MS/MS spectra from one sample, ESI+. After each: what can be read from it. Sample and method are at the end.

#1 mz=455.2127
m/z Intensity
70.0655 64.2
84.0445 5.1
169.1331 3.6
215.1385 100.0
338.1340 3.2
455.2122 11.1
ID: C20H31N4O8+; most likely C20H30N4O8 as [M+H]+. No structure assigned. Confidence 0.95. tR 6.5 min.
Possible structures for C20H30N4O8 [M+H]+ (probability): 20% CC(C)C(NC(=O)C1CCCN1C(=O)C(CCC(=O)O)NC(=O)C1CCC(=O)N1)C(=O)O (in silico); 80% none of these
Annotated peaks: 455.2122 C20H31N4O8+ (precursor); 215.1385 C10H19N2O3+; 84.0445 C4H6NO+; 70.0655 C4H8N+

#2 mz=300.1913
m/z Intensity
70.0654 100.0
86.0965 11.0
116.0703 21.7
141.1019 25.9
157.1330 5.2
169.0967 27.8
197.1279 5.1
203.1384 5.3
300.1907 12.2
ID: C14H26N3O4+; most likely C14H25N3O4 as [M+H]+. No structure assigned. Class: Carboxylic acids and derivatives. Confidence 0.98. tR 6.6 min.
Possible structures for C14H25N3O4 [M+H]+ (probability): 21% Ala-Ile-Pro, CCC(C)C(NC(=O)C(C)N)C(=O)N1CCCC1C(=O)O; 7% Ala-Leu-Pro, CC(C)CC(NC(=O)C(C)N)C(=O)N1CCCC1C(=O)O; 72% none of these
Annotated peaks: 300.1907 C14H26N3O4+ (precursor); 203.1384 C9H19N2O3+ (C5H7NO lost); 197.1279 C10H17N2O2+; 169.0967 C8H13N2O2+; 157.1330 C8H17N2O+; 141.1019 C7H13N2O+; 116.0703 C5H10NO2+; 86.0965 C5H12N+; 70.0654 C4H8N+

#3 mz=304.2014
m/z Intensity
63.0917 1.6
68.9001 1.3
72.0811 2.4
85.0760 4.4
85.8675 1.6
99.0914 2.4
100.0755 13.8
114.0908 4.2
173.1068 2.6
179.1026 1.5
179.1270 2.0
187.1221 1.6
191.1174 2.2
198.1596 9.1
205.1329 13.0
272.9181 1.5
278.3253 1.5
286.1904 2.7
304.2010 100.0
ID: C17H26N3O2+; most likely C17H25N3O2 as [M+H]+. No structure assigned. Confidence 0.74. tR 6.6 min.
Annotated peaks: 304.2010 C17H26N3O2+ (precursor); 286.1904 C17H24N3O+ (H2O lost); 205.1329 C12H17N2O+ (C5H9NO lost); 198.1596 C10H20N3O+; 191.1174 C11H15N2O+; 187.1221 C12H15N2+; 173.1068 C11H13N2+; 114.0908 C6H12NO+; 100.0755 C5H10NO+; 99.0914 C5H11N2+; 85.0760 C4H9N2+; 72.0811 C4H10N+

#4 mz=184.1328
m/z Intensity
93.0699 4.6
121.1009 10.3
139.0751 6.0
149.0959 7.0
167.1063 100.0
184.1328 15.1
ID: Ion formula C10H18NO2+; adduct and structure open. Confidence 1.00. tR 6.6 min.
Annotated peaks: 184.1328 C10H18NO2+ (precursor); 167.1063 C10H15O2+ (NH3 lost); 149.0959 C10H13O+ (H2O + NH3 lost); 139.0751 C8H11O2+ (C2H7N lost); 121.1009 C9H13+ (CH5NO2 lost); 93.0699 C7H9+ (C3H9NO2 lost)

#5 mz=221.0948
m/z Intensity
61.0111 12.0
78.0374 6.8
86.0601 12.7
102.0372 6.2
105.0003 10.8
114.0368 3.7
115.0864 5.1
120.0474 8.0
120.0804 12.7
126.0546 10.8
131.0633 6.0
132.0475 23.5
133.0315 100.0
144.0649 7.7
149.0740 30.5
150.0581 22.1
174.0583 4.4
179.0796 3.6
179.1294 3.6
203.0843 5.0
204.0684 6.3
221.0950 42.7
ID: C8H17N2O3S+; most likely C8H16N2O3S as [M+H]+. No structure assigned. Class: Carboxylic acids and derivatives. Confidence 0.88. tR 6.6 min.
Possible structures for C8H16N2O3S [M+H]+ (probability): 16% NCCC(=O)NCCSCCC(=O)O (in silico); 84% none of these
Annotated peaks: 221.0950 C8H17N2O3S+ (precursor); 204.0684 C8H14NO3S+ (NH3 lost); 203.0843 C8H15N2O2S+ (H2O lost); 174.0583 C7H12NO2S+ (CH5NO lost); 150.0581 C5H12NO2S+ (C3H5NO lost); 149.0740 C5H13N2OS+ (C3H4O2 lost); 144.0649 C6H10NO3+ (C2H7NS lost); 133.0315 C5H9O2S+ (C3H8N2O lost); 132.0475 C5H10NOS+ (C3H7NO2 lost); 131.0633 C5H11N2S+ (C3H6O3 lost); 126.0546 C6H8NO2+ (C2H9NOS lost); 120.0804 C8H10N+; 120.0474 C4H10NOS+; 115.0864 C5H11N2O+; 105.0003 C3H5O2S+; 102.0372 C4H8NS+; 86.0601 C4H8NO+; 78.0374 C2H8NS+; 61.0111 C2H5S+

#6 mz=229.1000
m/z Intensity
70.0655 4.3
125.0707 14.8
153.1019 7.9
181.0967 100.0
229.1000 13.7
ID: Ion formula C10H17N2O2S+; adduct and structure open. Confidence 1.00. tR 6.6 min.
Annotated peaks: 229.1000 C10H17N2O2S+ (precursor); 181.0967 C9H13N2O2+ (CH4S lost); 153.1019 C8H13N2O+ (C2H4OS lost); 125.0707 C6H9N2O+; 70.0655 C4H8N+

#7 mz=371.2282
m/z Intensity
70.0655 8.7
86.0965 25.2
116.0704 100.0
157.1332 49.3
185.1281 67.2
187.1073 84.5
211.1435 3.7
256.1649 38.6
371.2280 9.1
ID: C17H31N4O5+; most likely C17H30N4O5 as [M+H]+. No structure assigned. Class: Polypeptides. Confidence 0.98. tR 6.6 min.
Possible structures for C17H30N4O5 [M+H]+ (probability): 15% Ala-Leu-Ala-Pro, CC(C)CC(NC(=O)C(C)N)C(=O)NC(C)C(=O)N1CCCC1C(=O)O; 85% none of these
Annotated peaks: 371.2280 C17H31N4O5+ (precursor); 256.1649 C12H22N3O3+; 187.1073 C8H15N2O3+; 185.1281 C9H17N2O2+; 157.1332 C8H17N2O+; 116.0704 C5H10NO2+; 86.0965 C5H12N+; 70.0655 C4H8N+

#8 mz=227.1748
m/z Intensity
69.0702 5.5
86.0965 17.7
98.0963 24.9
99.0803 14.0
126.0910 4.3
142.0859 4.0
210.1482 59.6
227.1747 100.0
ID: Ion formula C12H23N2O2+; adduct and structure open. Confidence 0.98. tR 6.5 min.
Annotated peaks: 227.1747 C12H23N2O2+ (precursor); 210.1482 C12H20NO2+ (NH3 lost); 142.0859 C7H12NO2+ (C5H11N lost); 126.0910 C7H12NO+; 99.0803 C6H11O+; 98.0963 C6H12N+; 86.0965 C5H12N+; 69.0702 C5H9+

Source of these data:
Sample metadata: method: positive ionization, MS/MS, C18 HPLC-HRMS; run type: pooled QC
Dataset: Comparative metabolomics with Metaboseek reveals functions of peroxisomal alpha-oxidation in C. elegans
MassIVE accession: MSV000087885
